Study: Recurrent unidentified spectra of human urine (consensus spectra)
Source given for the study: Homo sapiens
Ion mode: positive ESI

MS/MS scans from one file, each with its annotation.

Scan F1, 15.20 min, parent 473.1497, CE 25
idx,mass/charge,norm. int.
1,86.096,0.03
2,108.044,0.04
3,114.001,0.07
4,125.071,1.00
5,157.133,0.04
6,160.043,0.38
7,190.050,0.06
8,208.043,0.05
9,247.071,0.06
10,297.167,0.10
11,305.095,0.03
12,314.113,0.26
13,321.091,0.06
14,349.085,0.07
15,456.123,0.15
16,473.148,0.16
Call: Likely formula C22H24N4O6S ([M+H]+, ion C22H25N4O6S+).
Peaks: 108.044: C6H6NO+; 114.001: C4H4NOS+; 125.071: C6H9N2O+; 160.043: C6H10NO2S+; 190.050: C10H8NO3+; 208.043: C10H10NO2S+; 297.167: C20H25S+; 314.113: C16H16N3O4+; 321.091: C15H17N2O4S+; 349.085: C16H17N2O5S+; 456.123: C22H22N3O6S+; 473.148: C22H25N4O6S+ (precursor)

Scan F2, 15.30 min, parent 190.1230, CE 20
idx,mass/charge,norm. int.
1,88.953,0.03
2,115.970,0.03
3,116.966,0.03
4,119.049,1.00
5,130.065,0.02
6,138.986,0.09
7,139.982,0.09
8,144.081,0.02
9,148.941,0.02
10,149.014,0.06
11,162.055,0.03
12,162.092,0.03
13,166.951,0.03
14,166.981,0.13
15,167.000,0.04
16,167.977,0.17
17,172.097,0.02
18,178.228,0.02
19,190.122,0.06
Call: Composition C12H16NO+; not identified further. Likely class: Benzene and substituted derivatives.
Peaks: 119.049: C8H7O+; 190.122: C12H16NO+ (precursor)

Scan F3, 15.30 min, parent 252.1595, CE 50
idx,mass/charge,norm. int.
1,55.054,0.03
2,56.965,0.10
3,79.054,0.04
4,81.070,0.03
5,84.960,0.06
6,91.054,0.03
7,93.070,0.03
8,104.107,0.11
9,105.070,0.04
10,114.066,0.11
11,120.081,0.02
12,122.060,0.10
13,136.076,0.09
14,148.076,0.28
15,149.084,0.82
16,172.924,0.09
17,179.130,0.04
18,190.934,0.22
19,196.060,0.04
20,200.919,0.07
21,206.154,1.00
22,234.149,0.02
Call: Likely formula C14H21NO3 ([M+H]+, ion C14H22NO3+).
Peaks: 104.107: C5H14NO+; 122.060: C7H8NO+; 136.076: C8H10NO+; 148.076: C9H10NO+; 149.084: C9H11NO+•; 206.154: C13H20NO+

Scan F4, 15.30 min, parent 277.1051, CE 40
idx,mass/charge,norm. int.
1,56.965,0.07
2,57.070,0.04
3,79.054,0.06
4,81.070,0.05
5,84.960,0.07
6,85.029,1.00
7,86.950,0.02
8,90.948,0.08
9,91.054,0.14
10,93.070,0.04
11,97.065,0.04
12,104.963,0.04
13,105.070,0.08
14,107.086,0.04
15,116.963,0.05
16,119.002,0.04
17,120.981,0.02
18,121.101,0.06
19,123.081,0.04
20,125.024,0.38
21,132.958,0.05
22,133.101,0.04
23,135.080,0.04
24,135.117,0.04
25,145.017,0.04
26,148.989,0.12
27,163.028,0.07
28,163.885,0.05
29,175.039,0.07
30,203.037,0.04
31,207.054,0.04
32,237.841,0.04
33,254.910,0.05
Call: Likely formula C10H22O6 ([M+K]+, ion C10H22KO6+). Another ion of the same compound would help confirm this.
Peaks: 79.054: C6H7+; 81.070: C6H9+; 85.029: C4H5O2+; 91.054: C7H7+; 93.070: C7H9+; 105.070: C8H9+; 121.101: C9H13+; 123.081: C8H11O+; 133.101: C10H13+; 135.117: C10H15+

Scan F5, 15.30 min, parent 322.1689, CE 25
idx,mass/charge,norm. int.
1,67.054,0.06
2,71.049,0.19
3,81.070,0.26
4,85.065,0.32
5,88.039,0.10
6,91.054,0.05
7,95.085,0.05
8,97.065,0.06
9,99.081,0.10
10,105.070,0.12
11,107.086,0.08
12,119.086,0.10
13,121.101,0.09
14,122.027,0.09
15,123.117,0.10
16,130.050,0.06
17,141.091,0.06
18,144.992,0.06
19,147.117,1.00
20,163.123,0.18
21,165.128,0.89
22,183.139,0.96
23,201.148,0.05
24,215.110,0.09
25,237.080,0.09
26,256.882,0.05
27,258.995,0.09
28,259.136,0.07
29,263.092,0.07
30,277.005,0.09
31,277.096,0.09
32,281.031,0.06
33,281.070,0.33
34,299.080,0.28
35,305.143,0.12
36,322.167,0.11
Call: Likely formula C14H27NO5S ([M+H]+, ion C14H28NO5S+).
Peaks: 67.054: C5H7+; 71.049: C4H7O+; 81.070: C6H9+; 85.065: C5H9O+; 88.039: C3H6NO2+; 91.054: C7H7+; 95.085: C7H11+; 97.065: C6H9O+; 99.081: C6H11O+; 105.070: C8H9+; 107.086: C8H11+; 119.086: C9H11+; 121.101: C9H13+; 122.027: C3H8NO2S+; 123.117: C9H15+; 130.050: C5H8NO3+; 141.091: C8H13O2+; 147.117: C11H15+; 165.128: C11H17O+; 183.139: C11H19O2+; 201.148: C11H21O3+; 215.110: C11H19O2S+; 237.080: C9H17O5S+; 259.136: C13H23O3S+; 305.143: C14H25O5S+; 322.167: C14H28NO5S+ (precursor)

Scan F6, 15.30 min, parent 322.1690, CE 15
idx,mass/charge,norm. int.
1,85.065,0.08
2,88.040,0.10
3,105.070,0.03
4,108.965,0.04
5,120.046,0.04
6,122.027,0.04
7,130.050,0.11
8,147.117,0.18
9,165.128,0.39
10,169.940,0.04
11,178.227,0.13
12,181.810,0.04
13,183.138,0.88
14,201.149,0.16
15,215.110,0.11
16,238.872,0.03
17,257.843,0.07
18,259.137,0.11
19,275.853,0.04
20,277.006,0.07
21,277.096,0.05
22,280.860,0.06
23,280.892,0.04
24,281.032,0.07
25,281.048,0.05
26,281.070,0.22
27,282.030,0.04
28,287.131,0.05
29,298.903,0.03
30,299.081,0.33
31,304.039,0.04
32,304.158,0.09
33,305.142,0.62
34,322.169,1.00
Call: Likely formula C14H27NO5S ([M+H]+, ion C14H28NO5S+).
Peaks: 85.065: C5H9O+; 88.040: C3H6NO2+; 122.027: C3H8NO2S+; 130.050: C5H8NO3+; 147.117: C11H15+; 165.128: C11H17O+; 183.138: C11H19O2+; 201.149: C11H21O3+; 215.110: C11H19O2S+; 259.137: C13H23O3S+; 287.131: C14H23O4S+; 304.158: C14H26NO4S+; 305.142: C14H25O5S+; 322.169: C14H28NO5S+ (precursor)

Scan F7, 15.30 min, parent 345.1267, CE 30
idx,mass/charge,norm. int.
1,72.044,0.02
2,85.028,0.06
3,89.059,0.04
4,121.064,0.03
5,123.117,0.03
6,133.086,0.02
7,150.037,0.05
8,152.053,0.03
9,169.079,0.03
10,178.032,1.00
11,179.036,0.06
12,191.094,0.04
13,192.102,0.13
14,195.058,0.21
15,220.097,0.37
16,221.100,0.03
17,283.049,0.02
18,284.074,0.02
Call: Likely formula C18H20N2O3S ([M+H]+, ion C18H21N2O3S+). Likely class: Benzothiazepines.
Ranked candidates for C18H20N2O3S [M+H]+: COc1ccc(C2Sc3ccccc3N(CCN)C(=O)C2O)cc1 (in silico) (22%); something else (78%)
Peaks: 85.028: C4H5O2+; 150.037: C8H8NS+; 178.032: C9H8NOS+; 192.102: C11H14NO2+; 195.058: C9H11N2OS+; 220.097: C12H14NO3+

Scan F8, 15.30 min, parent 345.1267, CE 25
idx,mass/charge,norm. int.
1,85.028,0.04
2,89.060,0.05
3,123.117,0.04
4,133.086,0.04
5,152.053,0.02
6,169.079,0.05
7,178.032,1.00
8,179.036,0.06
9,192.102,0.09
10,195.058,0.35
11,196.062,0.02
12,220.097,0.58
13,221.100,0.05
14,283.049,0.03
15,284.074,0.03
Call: Likely formula C18H20N2O3S ([M+H]+, ion C18H21N2O3S+).
Ranked candidates for C18H20N2O3S [M+H]+: COc1ccc(C2Sc3ccccc3N(CCN)C(=O)C2O)cc1 (in silico) (22%); something else (78%)
Peaks: 169.079: C8H13N2S+; 178.032: C9H8NOS+; 192.102: C11H14NO2+; 195.058: C9H11N2OS+; 220.097: C12H14NO3+
